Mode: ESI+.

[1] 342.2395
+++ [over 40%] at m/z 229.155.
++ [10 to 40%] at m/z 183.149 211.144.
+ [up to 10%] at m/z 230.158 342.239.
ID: diprotin A, CCC(C)C(N)C(=O)N1CCCC1C(=O)NC(C(=O)O)C(C)CC or a close isomer (C17H31N3O4, [M+H]+). Retention 148 s.
Fragment ions: 183.149 C10H19N2O+ | 211.144 C11H19N2O2+ | 229.155 C11H21N2O3+ | 342.239 C17H32N3O4+ (precursor)
Possible structures for C17H31N3O4 [M+H]+ (probability): diprotin A, CCC(C)C(N)C(=O)N1CCCC1C(=O)NC(C(=O)O)C(C)CC (0.19) | Leu-Pro-Ile, CCC(C)C(NC(=O)C1CCCN1C(=O)C(N)CC(C)C)C(=O)O (0.07) | Ile-Pro-Leu, CCC(C)C(N)C(=O)N1CCCC1C(=O)NC(CC(C)C)C(=O)O (0.06) | Leu-Pro-Leu, CC(C)CC(N)C(=O)N1CCCC1C(=O)NC(CC(C)C)C(=O)O (0.05) | not listed (0.63)

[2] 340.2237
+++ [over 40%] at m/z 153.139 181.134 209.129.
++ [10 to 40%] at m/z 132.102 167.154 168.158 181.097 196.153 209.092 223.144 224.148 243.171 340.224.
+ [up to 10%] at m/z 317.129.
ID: Likely formula C17H29N3O4 ([M+H]+, ion C17H30N3O4+). Retention 149 s.
Fragment ions: 132.102 C6H14NO2+ | 153.139 C9H17N2+ | 167.154 C10H19N2+ | 181.097 C9H13N2O2+ | 181.134 C10H17N2O+ | 209.092 C10H13N2O3+ | 209.129 C11H17N2O2+ | 223.144 C12H19N2O2+ | 243.171 C12H23N2O3+ | 340.224 C17H30N3O4+ (precursor)

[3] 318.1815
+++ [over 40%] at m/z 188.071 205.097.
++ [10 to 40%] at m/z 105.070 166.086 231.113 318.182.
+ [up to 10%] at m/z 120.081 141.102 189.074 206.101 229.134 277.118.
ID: The ion is C17H24N3O3+. Retention 154 s.
Fragment ions: 105.070 C8H9+ | 141.102 C7H13N2O+ | 166.086 C9H12NO2+ | 188.071 C11H10NO2+ | 205.097 C11H13N2O2+ | 229.134 C14H17N2O+ | 231.113 C13H15N2O2+ | 318.182 C17H24N3O3+ (precursor)

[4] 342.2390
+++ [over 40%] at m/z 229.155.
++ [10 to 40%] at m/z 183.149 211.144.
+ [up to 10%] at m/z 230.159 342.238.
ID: diprotin A, CCC(C)C(N)C(=O)N1CCCC1C(=O)NC(C(=O)O)C(C)CC or a close isomer (C17H31N3O4, [M+H]+). Class: Carboxylic acids and derivatives. Retention 154 s.
Fragment ions: 183.149 C10H19N2O+ | 211.144 C11H19N2O2+ | 229.155 C11H21N2O3+ | 342.238 C17H32N3O4+ (precursor)
Possible structures for C17H31N3O4 [M+H]+ (probability): diprotin A, CCC(C)C(N)C(=O)N1CCCC1C(=O)NC(C(=O)O)C(C)CC (0.19) | Leu-Pro-Ile, CCC(C)C(NC(=O)C1CCCN1C(=O)C(N)CC(C)C)C(=O)O (0.07) | Ile-Pro-Leu, CCC(C)C(N)C(=O)N1CCCC1C(=O)NC(CC(C)C)C(=O)O (0.06) | Leu-Pro-Leu, CC(C)CC(N)C(=O)N1CCCC1C(=O)NC(CC(C)C)C(=O)O (0.05) | not listed (0.63)

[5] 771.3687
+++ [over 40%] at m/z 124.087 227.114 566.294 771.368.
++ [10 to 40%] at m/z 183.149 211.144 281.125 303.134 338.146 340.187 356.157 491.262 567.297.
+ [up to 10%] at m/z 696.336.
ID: Unassigned. Retention 157 s.

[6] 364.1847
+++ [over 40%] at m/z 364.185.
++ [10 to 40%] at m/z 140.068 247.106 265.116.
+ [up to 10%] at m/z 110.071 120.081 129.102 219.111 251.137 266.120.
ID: Likely formula C16H27N3O5 ([M+Na]+, ion C16H27N3NaO5+). Retention 160 s.
Fragment ions: 110.071 C5H8N3+ | 140.068 C5H11NNaO2+ | 219.111 C10H16N2NaO2+ | 247.106 C11H16N2NaO3+ | 251.137 C11H20N2NaO3+ | 265.116 C11H18N2NaO4+ | 364.185 C16H27N3NaO5+ (precursor)

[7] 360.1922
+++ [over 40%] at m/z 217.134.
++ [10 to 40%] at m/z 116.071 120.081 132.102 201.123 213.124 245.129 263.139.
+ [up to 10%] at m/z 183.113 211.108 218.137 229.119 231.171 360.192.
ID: Likely formula C19H25N3O4 ([M+H]+, ion C19H26N3O4+). Retention 165 s.
Fragment ions: 116.071 C5H10NO2+ | 132.102 C6H14NO2+ | 183.113 C9H15N2O2+ | 201.123 C9H17N2O3+ | 211.108 C10H15N2O3+ | 213.124 C10H17N2O3+ | 217.134 C13H17N2O+ | 229.119 C10H17N2O4+ | 245.129 C14H17N2O2+ | 263.139 C14H19N2O3+ | 360.192 C19H26N3O4+ (precursor)
Possible structures for C19H25N3O4 [M+H]+ (probability): Pro-Phe-Pro, O=C(NC(Cc1ccccc1)C(=O)N1CCCC1C(=O)O)C1CCCN1 (0.46) | Phe-Pro-Pro, NC(Cc1ccccc1)C(=O)N1CCCC1C(=O)N1CCCC1C(=O)O (0.19) | not listed (0.35)

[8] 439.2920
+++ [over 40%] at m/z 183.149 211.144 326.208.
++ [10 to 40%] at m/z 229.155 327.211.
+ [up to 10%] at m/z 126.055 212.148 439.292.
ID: Likely formula C22H38N4O5 ([M+H]+, ion C22H39N4O5+). Retention 170 s.
Fragment ions: 126.055 C6H8NO2+ | 183.149 C10H19N2O+ | 211.144 C11H19N2O2+ | 229.155 C11H21N2O3+ | 326.208 C16H28N3O4+ | 439.292 C22H39N4O5+ (precursor)
Possible structures for C22H38N4O5 [M+H]+ (probability): CC(C)CC(N)C(=O)N1CCCC1C(=O)N1CCCC1C(=O)NC(CC(C)C)C(=O)O (0.09) | CCC(C)C(N)C(=O)N1CCCC1C(=O)N1CCCC1C(=O)NC(CC(C)C)C(=O)O (in silico) (0.07) | CCC(C)C(NC(=O)C1CCCN1C(=O)C1CCCN1C(=O)C(N)CC(C)C)C(=O)O (in silico) (0.04) | CCC(C)C(N)C(=O)N1CCCC1C(=O)N1CCCC1C(=O)NC(C(=O)O)C(C)CC (in silico) (0.04) | not listed (0.76)

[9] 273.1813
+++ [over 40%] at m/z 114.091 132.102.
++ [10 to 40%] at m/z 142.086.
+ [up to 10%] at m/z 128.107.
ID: Likely formula C13H24N2O4 ([M+H]+, ion C13H25N2O4+). Class: Carboxylic acids and derivatives. Retention 172 s.
Fragment ions: 114.091 C6H12NO+ | 128.107 C7H14NO+ | 132.102 C6H14NO2+ | 142.086 C7H12NO2+

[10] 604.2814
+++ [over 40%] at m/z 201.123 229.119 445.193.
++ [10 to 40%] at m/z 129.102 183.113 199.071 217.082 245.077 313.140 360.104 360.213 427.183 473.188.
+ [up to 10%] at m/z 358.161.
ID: Likely formula C25H41N5O12 ([M+H]+, ion C25H42N5O12+). Class: Polypeptides. Retention 174 s.
Fragment ions: 183.113 C9H15N2O2+ | 199.071 C8H11N2O4+ | 201.123 C9H17N2O3+ | 217.082 C8H13N2O5+ | 229.119 C10H17N2O4+ | 245.077 C9H13N2O6+ | 313.140 C14H21N2O6+ | 358.161 C15H24N3O7+ | 360.104 C13H18N3O9+ | 360.213 C16H30N3O6+ | 445.193 C18H29N4O9+ | 473.188 C19H29N4O10+

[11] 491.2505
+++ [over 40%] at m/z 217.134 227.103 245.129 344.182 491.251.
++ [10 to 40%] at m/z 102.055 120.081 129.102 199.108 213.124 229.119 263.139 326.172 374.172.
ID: Likely formula C24H34N4O7 ([M+H]+, ion C24H35N4O7+). Retention 174 s.
Fragment ions: 102.055 C4H8NO2+ | 199.108 C9H15N2O3+ | 213.124 C10H17N2O3+ | 217.134 C13H17N2O+ | 227.103 C10H15N2O4+ | 229.119 C10H17N2O4+ | 245.129 C14H17N2O2+ | 263.139 C14H19N2O3+ | 326.172 C15H24N3O5+ | 344.182 C15H26N3O6+ | 374.172 C19H24N3O5+ | 491.251 C24H35N4O7+ (precursor)
Possible structures for C24H34N4O7 [M+H]+ (probability): CC(C)C(NC(=O)C(CCC(=O)O)NC(=O)C1CCCN1C(=O)C(N)Cc1ccccc1)C(=O)O (in silico) (0.23) | not listed (0.77)

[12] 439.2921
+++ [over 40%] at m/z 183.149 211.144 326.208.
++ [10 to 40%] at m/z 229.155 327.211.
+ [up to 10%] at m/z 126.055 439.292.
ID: Likely formula C22H38N4O5 ([M+H]+, ion C22H39N4O5+). Class: Polypeptides. Retention 175 s.
Fragment ions: 126.055 C6H8NO2+ | 183.149 C10H19N2O+ | 211.144 C11H19N2O2+ | 229.155 C11H21N2O3+ | 326.208 C16H28N3O4+ | 439.292 C22H39N4O5+ (precursor)
Possible structures for C22H38N4O5 [M+H]+ (probability): CC(C)CC(N)C(=O)N1CCCC1C(=O)N1CCCC1C(=O)NC(CC(C)C)C(=O)O (0.09) | CCC(C)C(N)C(=O)N1CCCC1C(=O)N1CCCC1C(=O)NC(CC(C)C)C(=O)O (in silico) (0.07) | CCC(C)C(NC(=O)C1CCCN1C(=O)C1CCCN1C(=O)C(N)CC(C)C)C(=O)O (in silico) (0.04) | CCC(C)C(N)C(=O)N1CCCC1C(=O)N1CCCC1C(=O)NC(C(=O)O)C(C)CC (in silico) (0.04) | not listed (0.76)

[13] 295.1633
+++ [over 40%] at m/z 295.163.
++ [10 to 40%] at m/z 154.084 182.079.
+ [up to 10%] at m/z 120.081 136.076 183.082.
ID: Likely formula C13H24N2O4 ([M+Na]+, ion C13H24N2NaO4+). Retention 180 s.
Fragment ions: 136.076 C8H10NO+ | 154.084 C6H13NNaO2+ | 182.079 C7H13NNaO3+ | 295.163 C13H24N2NaO4+ (precursor)

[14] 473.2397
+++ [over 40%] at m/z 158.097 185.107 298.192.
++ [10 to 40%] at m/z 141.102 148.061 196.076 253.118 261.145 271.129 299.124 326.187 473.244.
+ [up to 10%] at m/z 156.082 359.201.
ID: Likely formula C24H32N4O6 ([M+H]+, ion C24H33N4O6+). Retention 181 s.
Fragment ions: 141.102 C7H13N2O+ | 148.061 C5H10NO4+ | 156.082 C11H10N+ | 158.097 C11H12N+ | 185.107 C12H13N2+ | 196.076 C13H10NO+ | 253.118 C12H17N2O4+ | 261.145 C11H21N2O5+ | 271.129 C12H19N2O5+ | 298.192 C18H24N3O+ | 299.124 C13H19N2O6+ | 326.187 C19H24N3O2+ | 473.244 C24H33N4O6+ (precursor)

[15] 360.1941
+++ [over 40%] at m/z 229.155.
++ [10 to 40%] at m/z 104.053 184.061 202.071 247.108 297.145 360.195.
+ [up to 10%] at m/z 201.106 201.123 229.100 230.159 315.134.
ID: Likely formula C16H29N3O4S ([M+H]+, ion C16H30N3O4S+). Retention 182 s.
Fragment ions: 104.053 C4H10NS+ | 184.061 C8H10NO4+ | 201.106 C9H17N2OS+ | 201.123 C9H17N2O3+ | 229.100 C10H17N2O2S+ | 229.155 C11H21N2O3+ | 360.195 C16H30N3O4S+ (precursor)

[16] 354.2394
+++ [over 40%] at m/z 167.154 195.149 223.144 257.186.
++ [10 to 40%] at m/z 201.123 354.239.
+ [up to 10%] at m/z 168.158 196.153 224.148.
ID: Likely formula C18H31N3O4 ([M+H]+, ion C18H32N3O4+). Retention 182 s.
Fragment ions: 167.154 C10H19N2+ | 195.149 C11H19N2O+ | 201.123 C9H17N2O3+ | 223.144 C12H19N2O2+ | 257.186 C13H25N2O3+ | 354.239 C18H32N3O4+ (precursor)

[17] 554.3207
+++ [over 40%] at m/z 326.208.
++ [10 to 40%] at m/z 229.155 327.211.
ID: Likely formula C26H43N5O8 ([M+H]+, ion C26H44N5O8+). Retention 187 s.
Fragment ions: 229.155 C11H21N2O3+ | 326.208 C16H28N3O4+
Possible structures for C26H43N5O8 [M+H]+ (probability): CCC(C)C(NC(=O)C1CCCN1C(=O)C1CCCN1C(=O)C(NC(=O)C(N)CC(=O)O)C(C)CC)C(=O)O (in silico) (0.08) | CCC(C)C(NC(=O)C(N)CC(=O)O)C(=O)N1CCCC1C(=O)N1CCCC1C(=O)NC(CC(C)C)C(=O)O (in silico) (0.03) | not listed (0.89)

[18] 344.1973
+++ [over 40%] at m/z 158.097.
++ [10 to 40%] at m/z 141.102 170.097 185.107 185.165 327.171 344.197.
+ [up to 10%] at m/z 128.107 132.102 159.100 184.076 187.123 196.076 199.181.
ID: Likely formula C19H25N3O3 ([M+H]+, ion C19H26N3O3+). Class: Carboxylic acids and derivatives. Retention 189 s.
Fragment ions: 128.107 C7H14NO+ | 132.102 C6H14NO2+ | 141.102 C7H13N2O+ | 158.097 C11H12N+ | 170.097 C12H12N+ | 184.076 C12H10NO+ | 185.107 C12H13N2+ | 185.165 C10H21N2O+ | 187.123 C12H15N2+ | 196.076 C13H10NO+ | 327.171 C19H23N2O3+ | 344.197 C19H26N3O3+ (precursor)
Possible structures for C19H25N3O3 [M+H]+ (probability): CCC(C)C(NC(=O)C1Cc2c([nH]c3ccccc23)C(C)N1)C(=O)O (in silico) (0.11) | CC(C)CC(NC(=O)C1Cc2c([nH]c3ccccc23)C(C)N1)C(=O)O (in silico) (0.03) | not listed (0.86)

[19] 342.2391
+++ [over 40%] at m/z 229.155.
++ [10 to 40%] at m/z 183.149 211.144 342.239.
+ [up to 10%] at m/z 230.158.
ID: diprotin A, CCC(C)C(N)C(=O)N1CCCC1C(=O)NC(C(=O)O)C(C)CC or a close isomer (C17H31N3O4, [M+H]+). Class: Carboxylic acids and derivatives. Retention 190 s.
Fragment ions: 183.149 C10H19N2O+ | 211.144 C11H19N2O2+ | 229.155 C11H21N2O3+ | 342.239 C17H32N3O4+ (precursor)
Possible structures for C17H31N3O4 [M+H]+ (probability): diprotin A, CCC(C)C(N)C(=O)N1CCCC1C(=O)NC(C(=O)O)C(C)CC (0.20) | Leu-Pro-Ile, CCC(C)C(NC(=O)C1CCCN1C(=O)C(N)CC(C)C)C(=O)O (0.07) | Ile-Pro-Leu, CCC(C)C(N)C(=O)N1CCCC1C(=O)NC(CC(C)C)C(=O)O (0.06) | Leu-Pro-Leu, CC(C)CC(N)C(=O)N1CCCC1C(=O)NC(CC(C)C)C(=O)O (0.05) | not listed (0.62)

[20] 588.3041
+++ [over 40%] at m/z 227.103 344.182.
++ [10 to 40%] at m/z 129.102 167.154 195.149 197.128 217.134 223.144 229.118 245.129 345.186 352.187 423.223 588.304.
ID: Likely formula C29H41N5O8 ([M+H]+, ion C29H42N5O8+). Retention 198 s.
Fragment ions: 167.154 C10H19N2+ | 195.149 C11H19N2O+ | 197.128 C10H17N2O2+ | 217.134 C13H17N2O+ | 223.144 C12H19N2O2+ | 227.103 C10H15N2O4+ | 229.118 C10H17N2O4+ | 245.129 C14H17N2O2+ | 344.182 C15H26N3O6+ | 352.187 C17H26N3O5+ | 423.223 C20H31N4O6+ | 588.304 C29H42N5O8+ (precursor)

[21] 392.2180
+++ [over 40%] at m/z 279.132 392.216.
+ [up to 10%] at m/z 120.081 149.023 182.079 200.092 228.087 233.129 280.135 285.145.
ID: Likely formula C18H31N3O5 ([M+Na]+, ion C18H31N3NaO5+). Retention 198 s.
Fragment ions: 149.023 C8H5O3+ | 182.079 C7H13NNaO3+ | 200.092 C9H14NO4+ | 228.087 C10H14NO5+ | 233.129 C13H17N2O2+ | 279.132 C12H20N2NaO4+ | 285.145 C13H21N2O5+ | 392.216 C18H31N3NaO5+ (precursor)

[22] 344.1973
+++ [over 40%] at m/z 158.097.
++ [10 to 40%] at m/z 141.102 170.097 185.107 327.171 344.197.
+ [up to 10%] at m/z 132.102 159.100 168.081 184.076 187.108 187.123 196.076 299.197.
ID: The ion is C19H26N3O3+. Retention 198 s.
Fragment ions: 132.102 C6H14NO2+ | 141.102 C7H13N2O+ | 158.097 C11H12N+ | 168.081 C12H10N+ | 170.097 C12H12N+ | 184.076 C12H10NO+ | 185.107 C12H13N2+ | 187.108 C8H15N2O3+ | 187.123 C12H15N2+ | 196.076 C13H10NO+ | 327.171 C19H23N2O3+ | 344.197 C19H26N3O3+ (precursor)

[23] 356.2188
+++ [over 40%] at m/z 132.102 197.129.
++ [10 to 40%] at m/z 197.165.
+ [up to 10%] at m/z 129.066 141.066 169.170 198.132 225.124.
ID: Likely formula C17H29N3O5 ([M+H]+, ion C17H30N3O5+). Retention 204 s.
Fragment ions: 129.066 C5H9N2O2+ | 132.102 C6H14NO2+ | 141.066 C6H9N2O2+ | 169.170 C10H21N2+ | 197.129 C10H17N2O2+ | 197.165 C11H21N2O+ | 225.124 C11H17N2O3+

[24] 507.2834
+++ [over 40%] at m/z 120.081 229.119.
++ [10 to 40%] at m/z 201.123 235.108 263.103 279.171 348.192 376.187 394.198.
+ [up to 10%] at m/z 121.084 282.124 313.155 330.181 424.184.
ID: Likely formula C25H38N4O7 ([M+H]+, ion C25H39N4O7+). Class: Polypeptides. Retention 219 s.
Fragment ions: 201.123 C9H17N2O3+ | 229.119 C10H17N2O4+ | 235.108 C12H15N2O3+ | 263.103 C13H15N2O4+ | 279.171 C15H23N2O3+ | 313.155 C18H21N2O3+ | 330.181 C18H24N3O3+ | 348.192 C18H26N3O4+ | 376.187 C19H26N3O5+ | 394.198 C19H28N3O6+

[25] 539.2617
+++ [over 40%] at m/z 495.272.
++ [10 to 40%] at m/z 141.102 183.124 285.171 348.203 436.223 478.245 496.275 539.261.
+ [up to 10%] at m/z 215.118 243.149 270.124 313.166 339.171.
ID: Likely formula C27H34N6O6 ([M+H]+, ion C27H35N6O6+). Retention 220 s.
Fragment ions: 141.102 C7H13N2O+ | 183.124 C8H15N4O+ | 215.118 C13H15N2O+ | 243.149 C15H19N2O+ | 270.124 C15H16N3O2+ | 285.171 C16H21N4O+ | 313.166 C17H21N4O2+ | 339.171 C20H23N2O3+ | 348.203 C17H26N5O3+ | 436.223 C25H30N3O4+ | 478.245 C26H32N5O4+ | 495.272 C26H35N6O4+ | 539.261 C27H35N6O6+ (precursor)

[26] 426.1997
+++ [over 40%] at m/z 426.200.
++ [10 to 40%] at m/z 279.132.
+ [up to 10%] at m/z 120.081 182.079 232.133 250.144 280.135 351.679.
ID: Not annotated. Retention 224 s.

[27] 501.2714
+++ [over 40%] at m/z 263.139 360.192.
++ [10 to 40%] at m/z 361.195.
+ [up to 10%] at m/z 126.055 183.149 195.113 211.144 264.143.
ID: Likely formula C26H36N4O6 ([M+H]+, ion C26H37N4O6+). Retention 227 s.
Fragment ions: 126.055 C6H8NO2+ | 183.149 C10H19N2O+ | 195.113 C10H15N2O2+ | 211.144 C11H19N2O2+ | 263.139 C14H19N2O3+ | 360.192 C19H26N3O4+

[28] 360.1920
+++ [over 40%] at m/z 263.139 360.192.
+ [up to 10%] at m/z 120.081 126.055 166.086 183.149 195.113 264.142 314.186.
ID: The ion is C19H26N3O4+. Retention 227 s.
Fragment ions: 126.055 C6H8NO2+ | 166.086 C9H12NO2+ | 183.149 C10H19N2O+ | 195.113 C10H15N2O2+ | 263.139 C14H19N2O3+ | 314.186 C18H24N3O2+ | 360.192 C19H26N3O4+ (precursor)

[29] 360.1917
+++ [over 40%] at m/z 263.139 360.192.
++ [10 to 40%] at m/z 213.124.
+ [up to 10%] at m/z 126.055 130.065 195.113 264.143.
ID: The ion is C19H26N3O4+. Class: Polypeptides. Retention 233 s.
Fragment ions: 126.055 C6H8NO2+ | 130.065 C9H8N+ | 195.113 C10H15N2O2+ | 213.124 C10H17N2O3+ | 263.139 C14H19N2O3+ | 360.192 C19H26N3O4+ (precursor)

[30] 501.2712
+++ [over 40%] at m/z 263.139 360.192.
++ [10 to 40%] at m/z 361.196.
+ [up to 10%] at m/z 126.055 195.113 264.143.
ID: Likely formula C26H36N4O6 ([M+H]+, ion C26H37N4O6+). Retention 238 s.
Fragment ions: 126.055 C6H8NO2+ | 195.113 C10H15N2O2+ | 263.139 C14H19N2O3+ | 360.192 C19H26N3O4+

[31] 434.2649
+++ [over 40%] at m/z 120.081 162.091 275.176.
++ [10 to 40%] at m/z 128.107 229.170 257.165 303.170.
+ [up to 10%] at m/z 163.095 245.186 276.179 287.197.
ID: Likely formula C23H35N3O5 ([M+H]+, ion C23H36N3O5+). Retention 305 s.
Fragment ions: 128.107 C7H14NO+ | 162.091 C10H12NO+ | 229.170 C15H21N2+ | 245.186 C12H25N2O3+ | 257.165 C16H21N2O+ | 275.176 C16H23N2O2+ | 287.197 C14H27N2O4+ | 303.170 C17H23N2O3+

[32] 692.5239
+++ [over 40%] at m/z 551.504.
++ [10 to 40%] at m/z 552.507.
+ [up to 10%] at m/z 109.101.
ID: Lipid: PE 32:0 (C37H74NO8P, [M+H]+). Retention 492 s.
Fragment ions: 109.101 C8H13+ | 551.504 C35H67O4+

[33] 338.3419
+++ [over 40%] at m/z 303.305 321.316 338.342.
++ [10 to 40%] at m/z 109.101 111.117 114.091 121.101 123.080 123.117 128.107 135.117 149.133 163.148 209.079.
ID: [M+H]+ of C22H43NO. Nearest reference: FA 22:1 amide; the fit is partial. Retention 497 s.
Fragment ions: 109.101 C8H13+ | 111.117 C8H15+ | 114.091 C6H12NO+ | 121.101 C9H13+ | 123.117 C9H15+ | 128.107 C7H14NO+ | 135.117 C10H15+ | 149.133 C11H17+ | 163.148 C12H19+ | 303.305 C22H39+ | 321.316 C22H41O+ | 338.342 C22H44NO+ (precursor)

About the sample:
Organism: Bacillus sp. BK450
Acquired on: Q Exactive
Study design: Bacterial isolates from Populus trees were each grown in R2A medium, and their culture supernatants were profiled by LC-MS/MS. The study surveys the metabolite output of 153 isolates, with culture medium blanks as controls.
Run details: medium: R2A; extract: methanol-water (1:1); material: culture supernatant; strain: Bacillus sp. BK450; method: C18 reverse phase, positive mode, Q Exactive
Study: Populus trees 153 microbial isolates
Accession: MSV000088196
